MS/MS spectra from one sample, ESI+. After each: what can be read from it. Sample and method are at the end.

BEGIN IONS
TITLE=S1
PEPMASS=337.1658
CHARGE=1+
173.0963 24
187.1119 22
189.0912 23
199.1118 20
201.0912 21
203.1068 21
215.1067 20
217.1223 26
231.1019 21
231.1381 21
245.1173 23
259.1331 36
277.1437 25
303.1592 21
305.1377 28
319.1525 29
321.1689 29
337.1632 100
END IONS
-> Composition C18H25O6+; not identified further. Confidence 0.98. Observed at 7.8 min.
Assigned peaks: m/z 337.1632 precursor; m/z 305.1377 C17H21O5+; m/z 277.1437 C16H21O4+; m/z 259.1331 C16H19O3+; m/z 245.1173 C15H17O3+; m/z 231.1381 C15H19O2+; m/z 231.1019 C14H15O3+; m/z 217.1223 C14H17O2+; m/z 215.1067 C14H15O2+; m/z 203.1068 C13H15O2+; m/z 201.0912 C13H13O2+; m/z 199.1118 C14H15O+; m/z 189.0912 C12H13O2+; m/z 187.1119 C13H15O+; m/z 173.0963 C12H13O+

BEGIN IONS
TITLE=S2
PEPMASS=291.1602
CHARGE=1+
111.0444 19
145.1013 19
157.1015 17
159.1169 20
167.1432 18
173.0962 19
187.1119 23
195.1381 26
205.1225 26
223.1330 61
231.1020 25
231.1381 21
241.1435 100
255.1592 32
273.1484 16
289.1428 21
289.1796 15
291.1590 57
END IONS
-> Ion C17H23O4+, likely [M+H]+ of C17H22O4; structure open. Confidence 0.83. Observed at 7.8 min.
Assigned peaks: m/z 291.1590 precursor; m/z 273.1484 C17H21O3+; m/z 241.1435 C13H21O4+; m/z 231.1381 C15H19O2+; m/z 231.1020 C14H15O3+; m/z 223.1330 C13H19O3+; m/z 205.1225 C13H17O2+; m/z 195.1381 C12H19O2+; m/z 187.1119 C13H15O+; m/z 173.0962 C12H13O+; m/z 167.1432 C11H19O+; m/z 159.1169 C12H15+; m/z 157.1015 C12H13+; m/z 145.1013 C11H13+; m/z 111.0444 C6H7O2+

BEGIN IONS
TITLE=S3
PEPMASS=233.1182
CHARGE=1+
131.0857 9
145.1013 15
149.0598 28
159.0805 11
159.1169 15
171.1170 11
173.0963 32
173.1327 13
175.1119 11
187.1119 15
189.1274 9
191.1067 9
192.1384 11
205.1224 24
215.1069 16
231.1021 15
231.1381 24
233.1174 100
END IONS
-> Composition C14H17O3+; not identified further. Confidence 1.00. Observed at 7.9 min.
Assigned peaks: m/z 233.1174 precursor; m/z 215.1069 C14H15O2+; m/z 205.1224 C13H17O2+; m/z 191.1067 C12H15O2+; m/z 189.1274 C13H17O+; m/z 187.1119 C13H15O+; m/z 175.1119 C12H15O+; m/z 173.0963 C12H13O+; m/z 171.1170 C13H15+; m/z 159.1169 C12H15+; m/z 159.0805 C11H11O+; m/z 149.0598 C9H9O2+; m/z 145.1013 C11H13+; m/z 131.0857 C10H11+

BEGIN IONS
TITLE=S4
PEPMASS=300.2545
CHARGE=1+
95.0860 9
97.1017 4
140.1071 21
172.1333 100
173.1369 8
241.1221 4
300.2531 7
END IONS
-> Composition C17H34NO3+; not identified further. Confidence 0.95. Observed at 7.9 min.
Assigned peaks: m/z 300.2531 precursor; m/z 172.1333 C9H18NO2+; m/z 140.1071 C8H14NO+; m/z 97.1017 C7H13+; m/z 95.0860 C7H11+

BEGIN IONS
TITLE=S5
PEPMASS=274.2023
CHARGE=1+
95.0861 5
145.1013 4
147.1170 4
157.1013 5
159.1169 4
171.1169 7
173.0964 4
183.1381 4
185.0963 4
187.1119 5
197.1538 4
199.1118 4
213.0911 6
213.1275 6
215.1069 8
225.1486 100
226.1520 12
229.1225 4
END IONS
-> Ion C14H28NO4+, likely [M+NH4]+ of C14H24O4; structure open. Confidence 0.98. Observed at 7.9 min.
Assigned peaks: m/z 225.1486 C13H21O3+; m/z 197.1538 C12H21O2+; m/z 183.1381 C11H19O2+; m/z 171.1169 C13H15+; m/z 157.1013 C12H13+; m/z 147.1170 C11H15+; m/z 145.1013 C11H13+; m/z 95.0861 C7H11+

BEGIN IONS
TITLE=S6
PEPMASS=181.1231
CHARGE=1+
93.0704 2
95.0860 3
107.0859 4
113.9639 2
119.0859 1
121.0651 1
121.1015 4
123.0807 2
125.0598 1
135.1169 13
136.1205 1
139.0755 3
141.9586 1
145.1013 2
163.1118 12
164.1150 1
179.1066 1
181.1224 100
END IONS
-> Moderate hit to Dihydroactinidiolide, CC12CCCC(C)(C)C1=CC(=O)O2; C11H16O2 as [M+H]+. The formula is firmer than the structure. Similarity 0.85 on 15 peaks. Observed at 7.9 min.
Assigned peaks: m/z 181.1224 precursor; m/z 163.1118 C11H15O+; m/z 145.1013 C11H13+; m/z 139.0755 C8H11O2+; m/z 135.1169 C10H15+; m/z 125.0598 C7H9O2+; m/z 123.0807 C8H11O+; m/z 119.0859 C9H11+; m/z 107.0859 C8H11+; m/z 95.0860 C7H11+; m/z 93.0704 C7H9+

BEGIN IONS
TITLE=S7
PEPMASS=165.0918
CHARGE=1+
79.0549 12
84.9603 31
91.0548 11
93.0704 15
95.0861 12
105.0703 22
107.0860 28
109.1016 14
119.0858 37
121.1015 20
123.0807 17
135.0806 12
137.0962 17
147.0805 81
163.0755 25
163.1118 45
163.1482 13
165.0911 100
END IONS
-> Composition C10H13O2+; not identified further. Confidence 1.00. Observed at 7.9 min.
Assigned peaks: m/z 165.0911 precursor; m/z 147.0805 C10H11O+; m/z 137.0962 C9H13O+; m/z 135.0806 C9H11O+; m/z 123.0807 C8H11O+; m/z 119.0858 C9H11+; m/z 109.1016 C8H13+; m/z 107.0860 C8H11+; m/z 105.0703 C8H9+; m/z 95.0861 C7H11+; m/z 93.0704 C7H9+; m/z 91.0548 C7H7+; m/z 79.0549 C6H7+

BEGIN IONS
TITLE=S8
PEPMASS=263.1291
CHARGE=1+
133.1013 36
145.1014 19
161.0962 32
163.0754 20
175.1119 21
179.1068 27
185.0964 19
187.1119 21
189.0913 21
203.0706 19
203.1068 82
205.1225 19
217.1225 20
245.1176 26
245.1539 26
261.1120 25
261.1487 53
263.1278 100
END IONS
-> Composition C15H19O4+; not identified further. Confidence 1.00. Observed at 7.9 min.
Assigned peaks: m/z 263.1278 precursor; m/z 245.1176 C15H17O3+; m/z 217.1225 C14H17O2+; m/z 205.1225 C13H17O2+; m/z 203.1068 C13H15O2+; m/z 203.0706 C12H11O3+; m/z 189.0913 C12H13O2+; m/z 187.1119 C13H15O+; m/z 185.0964 C13H13O+; m/z 179.1068 C11H15O2+; m/z 175.1119 C12H15O+; m/z 163.0754 C10H11O2+; m/z 161.0962 C11H13O+; m/z 145.1014 C11H13+; m/z 133.1013 C10H13+

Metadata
Listed for the study as a whole: Synechococcus, environmental samples
MS platform: Q Exactive HF-X
Preparation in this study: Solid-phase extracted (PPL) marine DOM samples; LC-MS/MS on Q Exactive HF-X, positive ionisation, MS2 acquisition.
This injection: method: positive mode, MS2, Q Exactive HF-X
Data set: DOM Interlab-LCMS 2021 - lab 18
Keywords: DOM, Interlab LCMS
MassIVE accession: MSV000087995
